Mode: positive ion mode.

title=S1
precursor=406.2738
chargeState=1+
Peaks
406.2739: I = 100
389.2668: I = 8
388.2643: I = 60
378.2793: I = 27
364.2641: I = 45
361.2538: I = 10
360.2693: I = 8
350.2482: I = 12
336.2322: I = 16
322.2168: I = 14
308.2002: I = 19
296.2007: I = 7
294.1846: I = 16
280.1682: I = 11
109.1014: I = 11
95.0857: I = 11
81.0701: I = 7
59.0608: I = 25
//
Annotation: Best ion formula, uncertain: C27H36NO2+. Estimated probability 0.72. It comes off at 312 s.
Fragment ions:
- 406.2739: C27H36NO2+ precursor
- 388.2643: C27H34NO+ (loss of H2O)
- 378.2793: C26H36NO+ (loss of CO)
- 364.2641: C25H34NO+ (loss of C2H2O)
- 361.2538: C26H33O+ (loss of CH3NO)
- 360.2693: C26H34N+ (loss of CH2O2)
- 350.2482: C24H32NO+ (loss of C3H4O)
- 336.2322: C23H30NO+ (loss of C4H6O)
- 322.2168: C22H28NO+ (loss of C5H8O)
- 308.2002: C21H26NO+ (loss of C6H10O)
- 296.2007: C20H26NO+
- 294.1846: C20H24NO+
- 109.1014: C8H13+
- 95.0857: C7H11+
- 81.0701: C6H9+

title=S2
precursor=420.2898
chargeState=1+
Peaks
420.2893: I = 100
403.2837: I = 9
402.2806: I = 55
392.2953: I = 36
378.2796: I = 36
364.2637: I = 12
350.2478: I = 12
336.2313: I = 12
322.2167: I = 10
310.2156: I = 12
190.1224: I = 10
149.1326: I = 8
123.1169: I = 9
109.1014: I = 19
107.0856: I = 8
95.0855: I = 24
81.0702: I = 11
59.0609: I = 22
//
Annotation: Best ion formula, uncertain: C28H38NO2+. Estimated probability 0.72. It comes off at 318 s.
Fragment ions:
- 420.2893: C28H38NO2+ precursor
- 402.2806: C28H36NO+ (loss of H2O)
- 392.2953: C27H38NO+ (loss of CO)
- 378.2796: C26H36NO+ (loss of C2H2O)
- 364.2637: C25H34NO+ (loss of C3H4O)
- 350.2478: C24H32NO+ (loss of C4H6O)
- 336.2313: C23H30NO+ (loss of C5H8O)
- 322.2167: C22H28NO+ (loss of C6H10O)
- 310.2156: C21H28NO+
- 190.1224: C12H16NO+
- 149.1326: C11H17+
- 123.1169: C9H15+
- 109.1014: C8H13+
- 107.0856: C8H11+
- 95.0855: C7H11+
- 81.0702: C6H9+

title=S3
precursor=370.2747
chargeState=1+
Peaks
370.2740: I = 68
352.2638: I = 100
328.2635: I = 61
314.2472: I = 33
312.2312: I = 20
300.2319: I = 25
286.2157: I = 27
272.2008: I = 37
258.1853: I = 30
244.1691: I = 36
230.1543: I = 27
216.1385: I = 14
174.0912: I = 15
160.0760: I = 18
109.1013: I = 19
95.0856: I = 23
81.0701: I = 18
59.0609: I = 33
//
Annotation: Best ion formula, uncertain: C24H36NO2+. Estimated probability 0.72. It comes off at 298 s.
Fragment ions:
- 370.2740: C24H36NO2+ precursor
- 352.2638: C24H34NO+ (loss of H2O)
- 328.2635: C22H34NO+ (loss of C2H2O)
- 314.2472: C21H32NO+ (loss of C3H4O)
- 312.2312: C21H30NO+ (loss of C3H6O)
- 300.2319: C20H30NO+ (loss of C4H6O)
- 286.2157: C19H28NO+ (loss of C5H8O)
- 272.2008: C18H26NO+ (loss of C6H10O)
- 258.1853: C17H24NO+
- 244.1691: C16H22NO+
- 230.1543: C15H20NO+
- 216.1385: C14H18NO+
- 174.0912: C11H12NO+
- 160.0760: C10H10NO+
- 109.1013: C8H13+
- 95.0856: C7H11+
- 81.0701: C6H9+

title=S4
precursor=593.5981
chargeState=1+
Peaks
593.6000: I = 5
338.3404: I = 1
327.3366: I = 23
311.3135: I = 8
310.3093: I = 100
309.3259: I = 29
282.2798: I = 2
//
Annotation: Ion formula C38H77N2O2+; adduct and structure open. Class: Fatty Acyls. Estimated probability 1.00. It comes off at 422 s.
Fragment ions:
- 593.6000: C38H77N2O2+ precursor
- 327.3366: C20H43N2O+
- 310.3093: C20H40NO+
- 309.3259: C20H41N2+

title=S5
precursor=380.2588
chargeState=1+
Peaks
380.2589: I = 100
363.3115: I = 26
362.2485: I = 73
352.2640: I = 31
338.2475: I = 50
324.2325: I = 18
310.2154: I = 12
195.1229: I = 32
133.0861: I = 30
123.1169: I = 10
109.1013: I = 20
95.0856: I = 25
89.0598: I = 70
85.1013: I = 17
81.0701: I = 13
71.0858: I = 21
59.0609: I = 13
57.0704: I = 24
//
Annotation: Ion formula C25H34NO2+; adduct and structure open. Estimated probability 0.96. It comes off at 287 s.
Fragment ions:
- 380.2589: C25H34NO2+ precursor
- 362.2485: C25H32NO+ (loss of H2O)
- 352.2640: C24H34NO+ (loss of CO)
- 338.2475: C23H32NO+ (loss of C2H2O)
- 324.2325: C22H30NO+ (loss of C3H4O)
- 310.2154: C21H28NO+ (loss of C4H6O)
- 123.1169: C9H15+
- 109.1013: C8H13+
- 95.0856: C7H11+
- 85.1013: C6H13+
- 81.0701: C6H9+
- 71.0858: C5H11+
- 57.0704: C4H9+

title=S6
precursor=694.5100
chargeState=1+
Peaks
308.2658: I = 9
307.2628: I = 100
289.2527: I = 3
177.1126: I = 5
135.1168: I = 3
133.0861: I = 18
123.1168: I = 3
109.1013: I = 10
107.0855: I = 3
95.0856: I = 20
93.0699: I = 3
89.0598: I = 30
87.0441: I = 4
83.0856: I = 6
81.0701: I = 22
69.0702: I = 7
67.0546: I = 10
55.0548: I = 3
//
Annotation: Ion C36H72NO11+, likely [M+NH4]+ of C36H68O11; structure open. Estimated probability 0.92. It comes off at 324 s.
Chance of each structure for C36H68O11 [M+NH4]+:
- CCCCCC=CCC=CCCCCCCCC(=O)OCCOCCOCCOCCOCCOCCOCCOCCOCCO (in silico), p=0.22
- something else, p=0.78
Fragment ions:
- 307.2628: C20H35O2+
- 177.1126: C8H17O4+
- 133.0861: C6H13O3+
- 109.1013: C8H13+
- 95.0856: C7H11+
- 89.0598: C4H9O2+
- 83.0856: C6H11+
- 81.0701: C6H9+
- 69.0702: C5H9+
- 67.0546: C5H7+

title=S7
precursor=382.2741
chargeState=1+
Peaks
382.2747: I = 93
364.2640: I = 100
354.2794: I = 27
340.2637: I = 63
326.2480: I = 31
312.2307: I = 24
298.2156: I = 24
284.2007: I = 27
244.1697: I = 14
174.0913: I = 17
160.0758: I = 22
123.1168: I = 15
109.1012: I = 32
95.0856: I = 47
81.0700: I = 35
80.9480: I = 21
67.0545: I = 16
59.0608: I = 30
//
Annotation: Ion formula C25H36NO2+; adduct and structure open. Estimated probability 0.97. It comes off at 301 s.
Fragment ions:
- 382.2747: C25H36NO2+ precursor
- 364.2640: C25H34NO+ (loss of H2O)
- 354.2794: C24H36NO+ (loss of CO)
- 340.2637: C23H34NO+ (loss of C2H2O)
- 326.2480: C22H32NO+ (loss of C3H4O)
- 312.2307: C21H30NO+ (loss of C4H6O)
- 298.2156: C20H28NO+ (loss of C5H8O)
- 284.2007: C19H26NO+ (loss of C6H10O)
- 244.1697: C16H22NO+
- 174.0913: C11H12NO+
- 160.0758: C10H10NO+
- 123.1168: C9H15+
- 109.1012: C8H13+
- 95.0856: C7H11+
- 81.0700: C6H9+
- 67.0545: C5H7+

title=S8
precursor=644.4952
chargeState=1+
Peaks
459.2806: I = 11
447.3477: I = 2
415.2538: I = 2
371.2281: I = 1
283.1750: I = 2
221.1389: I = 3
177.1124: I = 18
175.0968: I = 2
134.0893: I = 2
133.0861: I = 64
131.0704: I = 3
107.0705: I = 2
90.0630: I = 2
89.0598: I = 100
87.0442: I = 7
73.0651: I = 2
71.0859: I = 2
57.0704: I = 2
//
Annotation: Level 3: related to the [M+NH4]+ ion of Polidocanol, CCCCCCCCCCCCOCCOCCOCCOCCOCCOCCOCCOCCOCCO, with +C2H4O (+44.0262 Da). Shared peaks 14, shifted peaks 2. Formula C32H66O11, [M+NH4]+. The formula is firmer than the structure. It comes off at 289 s.
Fragment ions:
- 459.2806: C20H43O11+
- 415.2538: C18H39O10+
- 371.2281: C16H35O9+
- 283.1750: C12H27O7+
- 221.1389: C10H21O5+
- 177.1124: C8H17O4+
- 175.0968: C8H15O4+
- 133.0861: C6H13O3+
- 131.0704: C6H11O3+
- 107.0705: C4H11O3+
- 89.0598: C4H9O2+
- 87.0442: C4H7O2+
- 73.0651: C4H9O+
- 71.0859: C5H11+
- 57.0704: C4H9+

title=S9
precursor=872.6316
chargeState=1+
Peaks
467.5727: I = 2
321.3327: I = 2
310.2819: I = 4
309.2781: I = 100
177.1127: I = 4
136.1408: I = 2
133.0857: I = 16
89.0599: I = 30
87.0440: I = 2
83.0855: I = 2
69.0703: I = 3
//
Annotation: Ion C44H90NO15+, likely [M+NH4]+ of C44H86O15; structure open. Estimated probability 0.92. It comes off at 335 s.
Chance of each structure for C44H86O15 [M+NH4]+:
- CCCCCCCCC=CCCCCCCCC(=O)OCCOCCOCCOCCOCCOCCOCCOCCOCCOCCOCCOCCOCCO (in silico), p=0.20
- something else, p=0.80
Fragment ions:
- 309.2781: C20H37O2+
- 133.0857: C6H13O3+
- 89.0599: C4H9O2+

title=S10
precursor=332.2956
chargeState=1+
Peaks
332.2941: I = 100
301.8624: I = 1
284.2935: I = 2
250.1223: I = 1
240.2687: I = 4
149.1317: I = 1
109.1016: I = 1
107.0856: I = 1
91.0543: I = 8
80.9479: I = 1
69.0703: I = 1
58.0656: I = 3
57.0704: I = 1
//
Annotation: Precursor ion composition C22H38NO+; no structure assigned. It comes off at 325 s.
Fragment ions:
- 332.2941: C22H38NO+ precursor
- 240.2687: C16H34N+ (loss of C6H4O)
- 149.1317: C11H17+
- 109.1016: C8H13+
- 107.0856: C8H11+
- 91.0543: C7H7+
- 69.0703: C5H9+
- 58.0656: C3H8N+
- 57.0704: C4H9+

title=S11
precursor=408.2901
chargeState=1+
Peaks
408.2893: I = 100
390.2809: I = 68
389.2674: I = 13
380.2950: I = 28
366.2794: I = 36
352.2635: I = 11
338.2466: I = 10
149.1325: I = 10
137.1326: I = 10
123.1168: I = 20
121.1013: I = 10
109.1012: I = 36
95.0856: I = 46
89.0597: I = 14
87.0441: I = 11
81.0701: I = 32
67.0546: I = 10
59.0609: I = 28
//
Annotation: Ion formula C27H38NO2+; adduct and structure open. Estimated probability 0.95. It comes off at 310 s.
Fragment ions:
- 408.2893: C27H38NO2+ precursor
- 390.2809: C27H36NO+ (loss of H2O)
- 380.2950: C26H38NO+ (loss of CO)
- 366.2794: C25H36NO+ (loss of C2H2O)
- 352.2635: C24H34NO+ (loss of C3H4O)
- 338.2466: C23H32NO+ (loss of C4H6O)
- 149.1325: C11H17+
- 137.1326: C10H17+
- 123.1168: C9H15+
- 121.1013: C9H13+
- 109.1012: C8H13+
- 95.0856: C7H11+
- 87.0441: C4H7O2+
- 81.0701: C6H9+
- 67.0546: C5H7+

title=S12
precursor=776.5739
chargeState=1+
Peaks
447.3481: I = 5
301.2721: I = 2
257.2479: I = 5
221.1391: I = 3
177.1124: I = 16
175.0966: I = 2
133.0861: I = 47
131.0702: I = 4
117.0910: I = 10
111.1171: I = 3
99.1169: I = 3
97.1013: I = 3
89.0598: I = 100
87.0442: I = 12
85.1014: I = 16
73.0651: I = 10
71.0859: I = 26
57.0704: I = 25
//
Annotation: Ion C38H82NO14+, likely [M+NH4]+ of C38H78O14; structure open. Estimated probability 0.93. It comes off at 291 s.
Chance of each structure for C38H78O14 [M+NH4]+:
- CCCCCCCCCCCCOCCOCCOCCOCCOCCOCCOCCOCCOCCOCCOCCOCCOCCO, p=0.47
- something else, p=0.53
Fragment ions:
- 257.2479: C16H33O2+
- 177.1124: C8H17O4+
- 133.0861: C6H13O3+
- 117.0910: C6H13O2+
- 89.0598: C4H9O2+
- 87.0442: C4H7O2+
- 85.1014: C6H13+
- 73.0651: C4H9O+
- 71.0859: C5H11+
- 57.0704: C4H9+

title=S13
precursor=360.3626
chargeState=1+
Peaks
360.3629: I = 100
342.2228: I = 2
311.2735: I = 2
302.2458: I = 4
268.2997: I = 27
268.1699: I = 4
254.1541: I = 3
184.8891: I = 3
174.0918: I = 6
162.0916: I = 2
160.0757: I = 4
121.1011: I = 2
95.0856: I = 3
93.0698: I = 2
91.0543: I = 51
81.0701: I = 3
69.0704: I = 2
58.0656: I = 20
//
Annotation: [M]+ of C25H46N: Cetalkonium, CCCCCCCCCCCCCCCC[N+](C)(C)Cc1ccccc1, or an isomer much like it. Class: Benzene and substituted derivatives. Estimated probability 0.91. It comes off at 327 s.
Chance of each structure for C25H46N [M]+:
- Cetalkonium, CCCCCCCCCCCCCCCC[N+](C)(C)Cc1ccccc1, p=0.91
- something else, p=0.09
Fragment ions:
- 360.3629: C25H46N+ precursor
- 268.2997: C18H38N+ (loss of C7H8)
- 121.1011: C9H13+
- 95.0856: C7H11+
- 91.0543: C7H7+
- 81.0701: C6H9+
- 69.0704: C5H9+
- 58.0656: C3H8N+

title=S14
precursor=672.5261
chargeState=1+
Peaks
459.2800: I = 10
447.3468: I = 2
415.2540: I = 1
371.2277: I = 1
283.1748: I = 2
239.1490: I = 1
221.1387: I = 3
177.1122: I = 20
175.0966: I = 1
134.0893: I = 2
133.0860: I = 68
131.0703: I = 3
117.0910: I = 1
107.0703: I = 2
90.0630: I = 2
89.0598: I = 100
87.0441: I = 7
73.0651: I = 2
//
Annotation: Ion C34H74NO11+, likely [M+NH4]+ of C34H70O11; structure open. Class: Organooxygen compounds. Estimated probability 0.93. It comes off at 318 s.
Chance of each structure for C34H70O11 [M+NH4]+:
- CCCCCCCCCCCCCCOCCOCCOCCOCCOCCOCCOCCOCCOCCOCCO, p=0.28
- CCCCCCCCCCCCC(C)OCCOCCOCCOCCOCCOCCOCCOCCOCCOCCO (in silico), p=0.05
- something else, p=0.67
Fragment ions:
- 459.2800: C20H43O11+
- 177.1122: C8H17O4+
- 133.0860: C6H13O3+
- 89.0598: C4H9O2+
- 87.0441: C4H7O2+

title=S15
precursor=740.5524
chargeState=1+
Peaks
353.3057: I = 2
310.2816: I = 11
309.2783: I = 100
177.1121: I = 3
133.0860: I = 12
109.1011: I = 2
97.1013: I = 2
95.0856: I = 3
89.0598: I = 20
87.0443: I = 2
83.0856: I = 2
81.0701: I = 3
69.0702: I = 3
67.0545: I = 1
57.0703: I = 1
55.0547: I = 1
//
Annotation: Ion C38H78NO12+, likely [M+NH4]+ of C38H74O12; structure open. Estimated probability 1.00. It comes off at 338 s.
Chance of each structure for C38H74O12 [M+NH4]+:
- CCCCCCCCC=CCCCCCCCC(=O)OCCOCCOCCOCCOCCOCCOCCOCCOCCOCCO (in silico), p=0.22
- something else, p=0.78
Fragment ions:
- 309.2783: C20H37O2+
- 133.0860: C6H13O3+
- 89.0598: C4H9O2+

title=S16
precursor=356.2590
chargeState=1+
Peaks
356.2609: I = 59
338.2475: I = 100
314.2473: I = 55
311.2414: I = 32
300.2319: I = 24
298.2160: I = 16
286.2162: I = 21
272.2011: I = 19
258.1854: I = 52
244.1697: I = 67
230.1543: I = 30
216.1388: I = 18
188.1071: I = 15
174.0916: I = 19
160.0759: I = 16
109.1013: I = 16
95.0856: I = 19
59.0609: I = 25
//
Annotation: Ion formula C23H34NO2+; adduct and structure open. Estimated probability 0.99. It comes off at 289 s.
Fragment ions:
- 356.2609: C23H34NO2+ precursor
- 338.2475: C23H32NO+ (loss of H2O)
- 314.2473: C21H32NO+ (loss of C2H2O)
- 300.2319: C20H30NO+ (loss of C3H4O)
- 298.2160: C20H28NO+ (loss of C3H6O)
- 286.2162: C19H28NO+ (loss of C4H6O)
- 272.2011: C18H26NO+ (loss of C5H8O)
- 258.1854: C17H24NO+ (loss of C6H10O)
- 244.1697: C16H22NO+
- 230.1543: C15H20NO+
- 216.1388: C14H18NO+
- 188.1071: C12H14NO+
- 174.0916: C11H12NO+
- 160.0759: C10H10NO+
- 109.1013: C8H13+
- 95.0856: C7H11+

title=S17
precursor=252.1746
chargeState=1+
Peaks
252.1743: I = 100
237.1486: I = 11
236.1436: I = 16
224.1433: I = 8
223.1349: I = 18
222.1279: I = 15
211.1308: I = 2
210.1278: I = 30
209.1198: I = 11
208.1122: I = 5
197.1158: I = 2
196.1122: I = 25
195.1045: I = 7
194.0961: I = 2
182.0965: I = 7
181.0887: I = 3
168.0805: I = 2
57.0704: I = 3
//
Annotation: Ion C18H22N+, likely [M+H]+ of C18H21N; structure open. Estimated probability 0.94. It comes off at 309 s.
Fragment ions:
- 252.1743: C18H22N+ precursor
- 236.1436: C17H18N+ (loss of CH4)
- 224.1433: C16H18N+ (loss of C2H4)
- 223.1349: C16H17N+•
- 222.1279: C16H16N+ (loss of C2H6)
- 210.1278: C15H16N+ (loss of C3H6)
- 209.1198: C15H15N+•
- 208.1122: C15H14N+ (loss of C3H8)
- 196.1122: C14H14N+ (loss of C4H8)
- 195.1045: C14H13N+•
- 194.0961: C14H12N+ (loss of C4H10)
- 182.0965: C13H12N+ (loss of C5H10)
- 168.0805: C12H10N+ (loss of C6H12)
- 57.0704: C4H9+

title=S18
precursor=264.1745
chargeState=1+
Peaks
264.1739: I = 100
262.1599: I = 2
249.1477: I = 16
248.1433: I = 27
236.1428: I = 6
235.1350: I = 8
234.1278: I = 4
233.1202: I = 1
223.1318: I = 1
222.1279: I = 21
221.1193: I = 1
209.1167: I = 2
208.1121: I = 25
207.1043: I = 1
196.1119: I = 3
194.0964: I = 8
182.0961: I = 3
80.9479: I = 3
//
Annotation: Ion C19H22N+, likely [M+H]+ of C19H21N; structure open. Estimated probability 0.95. It comes off at 310 s.
Fragment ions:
- 264.1739: C19H22N+ precursor
- 248.1433: C18H18N+ (loss of CH4)
- 236.1428: C17H18N+ (loss of C2H4)
- 235.1350: C17H17N+•
- 234.1278: C17H16N+ (loss of C2H6)
- 222.1279: C16H16N+ (loss of C3H6)
- 208.1121: C15H14N+ (loss of C4H8)
- 196.1119: C14H14N+ (loss of C5H8)
- 194.0964: C14H12N+ (loss of C5H10)
- 182.0961: C13H12N+ (loss of C6H10)

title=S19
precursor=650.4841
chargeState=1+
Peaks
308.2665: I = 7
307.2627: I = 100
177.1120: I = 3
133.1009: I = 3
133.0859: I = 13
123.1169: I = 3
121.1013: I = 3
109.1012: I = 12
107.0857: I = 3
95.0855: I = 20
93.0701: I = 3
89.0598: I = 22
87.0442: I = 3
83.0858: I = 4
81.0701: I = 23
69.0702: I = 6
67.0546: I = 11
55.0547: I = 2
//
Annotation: Ion C34H68NO10+, likely [M+NH4]+ of C34H64O10; structure open. Estimated probability 0.93. It comes off at 325 s.
Chance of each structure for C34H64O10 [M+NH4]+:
- CCCCCC=CCC=CCCCCCCCC(=O)OCCOCCOCCOCCOCCOCCOCCOCCO (in silico), p=0.19
- something else, p=0.81
Fragment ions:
- 307.2627: C20H35O2+
- 109.1012: C8H13+
- 95.0855: C7H11+
- 81.0701: C6H9+
- 69.0702: C5H9+
- 67.0546: C5H7+

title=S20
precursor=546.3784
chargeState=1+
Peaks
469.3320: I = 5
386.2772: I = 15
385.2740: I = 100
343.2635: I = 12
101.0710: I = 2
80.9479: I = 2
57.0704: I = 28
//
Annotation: Ion C32H52NO6+, likely [M+NH4]+ of C32H48O6; structure open. Estimated probability 0.92. It comes off at 334 s.
Fragment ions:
- 469.3320: C30H45O4+ (loss of C2H7NO2)
- 385.2740: C25H37O3+
- 343.2635: C23H35O2+
- 57.0704: C4H9+

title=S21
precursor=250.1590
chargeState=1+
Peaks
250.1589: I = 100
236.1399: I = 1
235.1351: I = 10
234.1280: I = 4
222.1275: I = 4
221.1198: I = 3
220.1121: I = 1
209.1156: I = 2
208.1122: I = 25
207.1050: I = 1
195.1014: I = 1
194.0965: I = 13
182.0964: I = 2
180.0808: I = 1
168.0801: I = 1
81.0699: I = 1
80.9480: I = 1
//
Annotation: Ion C18H20N+, likely [M+H]+ of C18H19N; structure open. Estimated probability 0.97. It comes off at 299 s.
Fragment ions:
- 250.1589: C18H20N+ precursor
- 235.1351: C17H17N+•
- 234.1280: C17H16N+ (loss of CH4)
- 222.1275: C16H16N+ (loss of C2H4)
- 221.1198: C16H15N+•
- 208.1122: C15H14N+ (loss of C3H6)
- 194.0965: C14H12N+ (loss of C4H8)
- 182.0964: C13H12N+ (loss of C5H8)
- 180.0808: C13H10N+ (loss of C5H10)

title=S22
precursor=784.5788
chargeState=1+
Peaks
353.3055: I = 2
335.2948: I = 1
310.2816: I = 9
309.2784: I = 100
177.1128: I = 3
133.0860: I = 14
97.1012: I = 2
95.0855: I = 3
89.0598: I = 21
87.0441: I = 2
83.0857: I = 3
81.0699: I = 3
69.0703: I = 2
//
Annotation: Ion C40H82NO13+, likely [M+NH4]+ of C40H78O13; structure open. Estimated probability 0.98. It comes off at 337 s.
Chance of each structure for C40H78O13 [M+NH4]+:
- CCCCCCCCC=CCCCCCCCC(=O)OCCOCCOCCOCCOCCOCCOCCOCCOCCOCCOCCO (in silico), p=0.20
- something else, p=0.80
Fragment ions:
- 309.2784: C20H37O2+
- 133.0860: C6H13O3+
- 89.0598: C4H9O2+

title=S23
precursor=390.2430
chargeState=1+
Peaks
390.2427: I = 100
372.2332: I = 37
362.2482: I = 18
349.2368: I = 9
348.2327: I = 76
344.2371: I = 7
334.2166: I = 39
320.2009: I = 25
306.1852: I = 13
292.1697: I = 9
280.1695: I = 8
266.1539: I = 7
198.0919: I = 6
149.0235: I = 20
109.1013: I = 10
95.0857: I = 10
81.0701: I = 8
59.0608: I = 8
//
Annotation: Best ion formula, uncertain: C26H32NO2+. Estimated probability 0.72. It comes off at 288 s.
Fragment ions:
- 390.2427: C26H32NO2+ precursor
- 372.2332: C26H30NO+ (loss of H2O)
- 362.2482: C25H32NO+ (loss of CO)
- 348.2327: C24H30NO+ (loss of C2H2O)
- 344.2371: C25H30N+ (loss of CH2O2)
- 334.2166: C23H28NO+ (loss of C3H4O)
- 320.2009: C22H26NO+ (loss of C4H6O)
- 306.1852: C21H24NO+ (loss of C5H8O)
- 292.1697: C20H22NO+ (loss of C6H10O)
- 280.1695: C19H22NO+
- 266.1539: C18H20NO+
- 198.0919: C13H12NO+
- 109.1013: C8H13+
- 95.0857: C7H11+
- 81.0701: C6H9+

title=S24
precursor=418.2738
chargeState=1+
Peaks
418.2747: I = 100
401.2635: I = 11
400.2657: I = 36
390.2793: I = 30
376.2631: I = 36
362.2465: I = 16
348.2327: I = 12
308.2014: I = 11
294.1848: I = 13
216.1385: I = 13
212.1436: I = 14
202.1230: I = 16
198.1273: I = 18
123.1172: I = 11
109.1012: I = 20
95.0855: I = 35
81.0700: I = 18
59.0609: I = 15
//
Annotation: The ion is best explained as C28H36NO2+. It comes off at 306 s.
Fragment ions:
- 418.2747: C28H36NO2+ precursor
- 400.2657: C28H34NO+ (loss of H2O)
- 390.2793: C27H36NO+ (loss of CO)
- 376.2631: C26H34NO+ (loss of C2H2O)
- 362.2465: C25H32NO+ (loss of C3H4O)
- 348.2327: C24H30NO+ (loss of C4H6O)
- 308.2014: C21H26NO+
- 294.1848: C20H24NO+
- 216.1385: C14H18NO+
- 212.1436: C15H18N+
- 202.1230: C13H16NO+
- 198.1273: C14H16N+
- 123.1172: C9H15+
- 109.1012: C8H13+
- 95.0855: C7H11+
- 81.0700: C6H9+

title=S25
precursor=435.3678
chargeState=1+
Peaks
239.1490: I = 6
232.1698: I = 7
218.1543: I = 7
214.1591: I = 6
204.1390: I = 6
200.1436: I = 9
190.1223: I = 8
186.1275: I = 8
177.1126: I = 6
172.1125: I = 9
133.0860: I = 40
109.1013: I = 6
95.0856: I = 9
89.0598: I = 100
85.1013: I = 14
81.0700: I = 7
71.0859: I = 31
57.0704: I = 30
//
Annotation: Ion C24H51O6+, likely [M+H]+ of C24H50O6; structure open. Estimated probability 0.94. It comes off at 328 s.
Chance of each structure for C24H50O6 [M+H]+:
- CCCCCCCCCCCCCCOCCOCCOCCOCCOCCO, p=0.53
- something else, p=0.47
Fragment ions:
- 239.1490: C10H23O6+
- 109.1013: C8H13+
- 95.0856: C7H11+
- 85.1013: C6H13+
- 81.0700: C6H9+
- 71.0859: C5H11+
- 57.0704: C4H9+

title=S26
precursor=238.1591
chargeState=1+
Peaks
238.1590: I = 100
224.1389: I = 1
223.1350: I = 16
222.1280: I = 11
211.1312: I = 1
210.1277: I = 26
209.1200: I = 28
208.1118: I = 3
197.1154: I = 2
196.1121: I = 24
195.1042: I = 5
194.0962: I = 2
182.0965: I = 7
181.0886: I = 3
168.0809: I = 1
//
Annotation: Ion C17H20N+, likely [M+H]+ of C17H19N; structure open. Estimated probability 0.94. It comes off at 295 s.
Fragment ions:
- 238.1590: C17H20N+ precursor
- 223.1350: C16H17N+•
- 222.1280: C16H16N+ (loss of CH4)
- 210.1277: C15H16N+ (loss of C2H4)
- 209.1200: C15H15N+•
- 208.1118: C15H14N+ (loss of C2H6)
- 196.1121: C14H14N+ (loss of C3H6)
- 195.1042: C14H13N+•
- 194.0962: C14H12N+ (loss of C3H8)
- 182.0965: C13H12N+ (loss of C4H8)
- 181.0886: C13H11N+•

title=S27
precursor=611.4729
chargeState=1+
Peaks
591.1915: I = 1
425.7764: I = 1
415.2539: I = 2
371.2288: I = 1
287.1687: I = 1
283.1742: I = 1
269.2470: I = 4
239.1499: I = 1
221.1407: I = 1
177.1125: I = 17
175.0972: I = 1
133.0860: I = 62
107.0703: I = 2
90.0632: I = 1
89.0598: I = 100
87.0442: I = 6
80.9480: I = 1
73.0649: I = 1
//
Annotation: Ion formula C32H67O10+; adduct and structure open. Estimated probability 0.94. It comes off at 319 s.
Fragment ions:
- 269.2470: C17H33O2+
- 177.1125: C8H17O4+
- 133.0860: C6H13O3+
- 89.0598: C4H9O2+
- 87.0442: C4H7O2+

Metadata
Source given for the study: environmental samples
MS platform: Q Exactive
Preparation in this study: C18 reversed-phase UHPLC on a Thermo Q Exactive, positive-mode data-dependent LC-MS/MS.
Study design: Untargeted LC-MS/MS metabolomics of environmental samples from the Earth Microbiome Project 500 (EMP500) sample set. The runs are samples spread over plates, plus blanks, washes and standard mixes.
Method: C18 reversed-phase UHPLC, Q Exactive, positive mode
Dataset: EMP 500 Metabolomics
Keywords: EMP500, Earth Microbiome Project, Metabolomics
